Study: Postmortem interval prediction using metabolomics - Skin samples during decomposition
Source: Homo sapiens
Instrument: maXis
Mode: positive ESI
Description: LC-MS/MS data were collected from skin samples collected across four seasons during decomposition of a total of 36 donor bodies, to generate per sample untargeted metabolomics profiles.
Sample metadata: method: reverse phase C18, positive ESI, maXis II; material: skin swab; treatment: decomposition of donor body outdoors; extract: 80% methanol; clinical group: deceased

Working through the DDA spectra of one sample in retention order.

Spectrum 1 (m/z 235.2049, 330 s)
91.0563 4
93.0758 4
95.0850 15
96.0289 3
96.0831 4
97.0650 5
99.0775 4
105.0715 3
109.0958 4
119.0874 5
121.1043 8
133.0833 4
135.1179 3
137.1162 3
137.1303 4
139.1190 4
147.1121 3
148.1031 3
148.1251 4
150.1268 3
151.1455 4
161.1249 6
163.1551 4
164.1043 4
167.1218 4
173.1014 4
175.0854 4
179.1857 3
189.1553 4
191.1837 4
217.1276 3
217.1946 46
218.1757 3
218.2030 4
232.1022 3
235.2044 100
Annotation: Ion formula C16H27O+; adduct and structure open. Confidence 0.92.
Peak assignments: 95.0850 C7H11+ (C9H16O lost) | 97.0650 C6H9O+ (C10H18 lost) | 105.0715 C8H9+ (C8H18O lost) | 135.1179 C10H15+ (C6H12O lost) | 217.1946 C16H25+ (H2O lost) | 235.2044 C16H27O+ (precursor)

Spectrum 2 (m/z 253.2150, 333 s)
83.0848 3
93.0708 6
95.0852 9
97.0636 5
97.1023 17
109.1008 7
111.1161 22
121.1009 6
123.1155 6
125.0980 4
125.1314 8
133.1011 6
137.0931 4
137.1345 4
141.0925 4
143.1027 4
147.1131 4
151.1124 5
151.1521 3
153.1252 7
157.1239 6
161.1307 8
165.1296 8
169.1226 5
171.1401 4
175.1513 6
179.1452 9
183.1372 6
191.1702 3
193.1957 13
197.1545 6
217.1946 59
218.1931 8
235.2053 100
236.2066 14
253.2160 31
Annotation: Ion formula C16H29O2+; adduct and structure open. Confidence 0.99.
Peak assignments: 93.0708 C7H9+ (C9H20O2 lost) | 95.0852 C7H11+ (C9H18O2 lost) | 97.0636 C6H9O+ (C10H20O lost) | 97.1023 C7H13+ (C9H16O2 lost) | 109.1008 C8H13+ (C8H16O2 lost) | 111.1161 C8H15+ (C8H14O2 lost) | 121.1009 C9H13+ (C7H16O2 lost) | 123.1155 C9H15+ (C7H14O2 lost) | 125.1314 C9H17+ (C7H12O2 lost) | 133.1011 C10H13+ (C6H16O2 lost) | 151.1124 C10H15O+ (C6H14O lost) | 157.1239 C9H17O2+ (C7H12 lost) | 169.1226 C10H17O2+ (C6H12 lost) | 179.1452 C12H19O+ (C4H10O lost) | 183.1372 C11H19O2+ (C5H10 lost) | 193.1957 C14H25+ (C2H4O2 lost) | 197.1545 C12H21O2+ (C4H8 lost) | 217.1946 C16H25+ (2 H2O lost) | 235.2053 C16H27O+ (H2O lost) | 253.2160 C16H29O2+ (precursor)

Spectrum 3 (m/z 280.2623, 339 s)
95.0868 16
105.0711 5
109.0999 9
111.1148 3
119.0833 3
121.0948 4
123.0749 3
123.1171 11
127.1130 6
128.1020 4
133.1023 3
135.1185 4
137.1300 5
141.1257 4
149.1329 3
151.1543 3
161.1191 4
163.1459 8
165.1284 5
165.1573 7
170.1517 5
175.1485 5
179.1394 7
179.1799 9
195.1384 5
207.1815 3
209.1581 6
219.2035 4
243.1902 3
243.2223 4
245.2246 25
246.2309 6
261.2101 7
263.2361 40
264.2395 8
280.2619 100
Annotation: Ion formula C18H34NO+; adduct and structure open. Confidence 0.97.
Peak assignments: 95.0868 C7H11+ (C11H23NO lost) | 105.0711 C8H9+ (C10H25NO lost) | 109.0999 C8H13+ (C10H21NO lost) | 123.1171 C9H15+ (C9H19NO lost) | 127.1130 C8H15O+ (C10H19N lost) | 133.1023 C10H13+ (C8H21NO lost) | 135.1185 C10H15+ (C8H19NO lost) | 141.1257 C9H17O+ (C9H17N lost) | 149.1329 C11H17+ (C7H17NO lost) | 165.1284 C11H17O+ (C7H17N lost) | 179.1799 C13H23+ (C5H11NO lost) | 245.2246 C18H29+ (H2O + NH3 lost) | 263.2361 C18H31O+ (NH3 lost) | 280.2619 C18H34NO+ (precursor)

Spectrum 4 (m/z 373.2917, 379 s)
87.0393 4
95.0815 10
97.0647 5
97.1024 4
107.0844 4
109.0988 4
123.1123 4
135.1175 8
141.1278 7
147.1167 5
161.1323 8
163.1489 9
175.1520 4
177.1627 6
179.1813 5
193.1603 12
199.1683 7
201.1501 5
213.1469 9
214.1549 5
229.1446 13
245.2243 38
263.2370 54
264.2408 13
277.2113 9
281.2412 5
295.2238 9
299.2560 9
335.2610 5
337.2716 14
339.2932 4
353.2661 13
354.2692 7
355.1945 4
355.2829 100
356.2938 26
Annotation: C21H41O5+; most likely C21H40O5 as [M+H]+. No structure assigned. Confidence 0.73.
Peak assignments: 97.0647 C6H9O+ | 97.1024 C7H13+ | 135.1175 C10H15+ | 141.1278 C9H17O+ | 147.1167 C11H15+ | 161.1323 C12H17+ | 163.1489 C12H19+ | 177.1627 C13H21+ (C8H20O5 lost) | 179.1813 C13H23+ (C8H18O5 lost) | 193.1603 C13H21O+ (C8H20O4 lost) | 199.1683 C12H23O2+ (C9H18O3 lost) | 201.1501 C11H21O3+ (C10H20O2 lost) | 213.1469 C12H21O3+ (C9H20O2 lost) | 229.1446 C12H21O4+ (C9H20O lost) | 245.2243 C18H29+ (C3H12O5 lost) | 263.2370 C18H31O+ (C3H10O4 lost) | 295.2238 C18H31O3+ (C3H10O2 lost) | 299.2560 C18H35O3+ (C3H6O2 lost) | 337.2716 C21H37O3+ (2 H2O lost) | 355.2829 C21H39O4+ (H2O lost)

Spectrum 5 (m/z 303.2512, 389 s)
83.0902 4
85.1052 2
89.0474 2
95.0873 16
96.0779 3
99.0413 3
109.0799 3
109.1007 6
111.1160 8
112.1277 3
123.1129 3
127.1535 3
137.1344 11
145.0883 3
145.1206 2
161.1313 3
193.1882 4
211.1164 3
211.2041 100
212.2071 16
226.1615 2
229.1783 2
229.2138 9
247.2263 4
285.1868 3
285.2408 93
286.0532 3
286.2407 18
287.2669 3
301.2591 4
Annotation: [M+H]+ of C17H34O4. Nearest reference: MG 14:0; the fit is partial. Branching and the place of the chain on the backbone are not determined.
Peak assignments: 95.0873 C7H11+ | 109.1007 C8H13+ (C9H22O4 lost) | 111.1160 C8H15+ (C9H20O4 lost) | 137.1344 C10H17+ (C7H18O4 lost) | 211.2041 C14H27O+ (C3H8O3 lost) | 229.2138 C14H29O2+ (C3H6O2 lost) | 247.2263 C14H31O3+ (C3H4O lost) | 285.2408 C17H33O3+ (H2O lost)

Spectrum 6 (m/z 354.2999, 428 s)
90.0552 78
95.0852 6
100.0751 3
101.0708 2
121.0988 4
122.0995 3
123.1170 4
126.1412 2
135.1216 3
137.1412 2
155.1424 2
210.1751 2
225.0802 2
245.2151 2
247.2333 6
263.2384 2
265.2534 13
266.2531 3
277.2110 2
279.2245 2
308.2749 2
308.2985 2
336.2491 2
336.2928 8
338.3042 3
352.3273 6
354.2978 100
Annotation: C21H40NO3+; most likely C21H39NO3 as [M+H]+. No structure assigned. Likely class: Carboxylic acids and derivatives. Confidence 0.95.
Peak assignments: 90.0552 C3H8NO2+ | 95.0852 C7H11+ | 123.1170 C9H15+ | 265.2534 C18H33O+ (C3H7NO2 lost) | 336.2928 C21H38NO2+ (H2O lost) | 354.2978 C21H40NO3+ (precursor)

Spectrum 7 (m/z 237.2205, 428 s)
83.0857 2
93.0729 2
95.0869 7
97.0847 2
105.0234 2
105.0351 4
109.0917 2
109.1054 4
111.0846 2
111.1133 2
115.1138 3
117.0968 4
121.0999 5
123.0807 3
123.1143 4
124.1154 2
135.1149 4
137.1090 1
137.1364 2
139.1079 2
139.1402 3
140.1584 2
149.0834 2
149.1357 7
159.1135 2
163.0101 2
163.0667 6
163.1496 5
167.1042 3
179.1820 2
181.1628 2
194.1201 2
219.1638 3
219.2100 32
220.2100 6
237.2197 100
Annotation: Ion formula C16H29O+; adduct and structure open. Confidence 1.00.
Peak assignments: 83.0857 C6H11+ (C10H18O lost) | 95.0869 C7H11+ (C9H18O lost) | 121.0999 C9H13+ (C7H16O lost) | 123.0807 C8H11O+ (C8H18 lost) | 163.1496 C12H19+ (C4H10O lost) | 219.2100 C16H27+ (H2O lost) | 237.2197 C16H29O+ (precursor)

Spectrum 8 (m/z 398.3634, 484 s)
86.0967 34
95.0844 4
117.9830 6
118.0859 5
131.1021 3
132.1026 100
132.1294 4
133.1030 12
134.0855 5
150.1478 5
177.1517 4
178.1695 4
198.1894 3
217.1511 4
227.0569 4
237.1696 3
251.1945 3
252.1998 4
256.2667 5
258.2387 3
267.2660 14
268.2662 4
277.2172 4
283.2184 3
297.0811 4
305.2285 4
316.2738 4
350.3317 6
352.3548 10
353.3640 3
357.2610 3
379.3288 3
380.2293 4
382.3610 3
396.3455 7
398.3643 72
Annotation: C24H48NO3+; most likely C24H47NO3 as [M+H]+. No structure assigned. Confidence 0.91.
Peak assignments: 86.0967 C5H12N+ | 118.0859 C5H12NO2+ | 132.1026 C6H14NO2+ | 267.2660 C18H35O+ (C6H13NO2 lost) | 268.2662 C17H34NO+ (C7H14O2 lost) | 352.3548 C23H46NO+ (CH2O2 lost) | 398.3643 C24H48NO3+ (precursor)
Structure candidates for C24H47NO3 [M+H]+, most likely first: 4-methyl-2-(octadecanoylamino)pentanoic acid, CCCCCCCCCCCCCCCCCC(=O)NC(CC(C)C)C(=O)O: 0.34 | 3-methyl-2-(octadecanoylamino)pentanoic acid, CCCCCCCCCCCCCCCCCC(=O)NC(C(=O)O)C(C)CC: 0.05 | none of these: 0.61
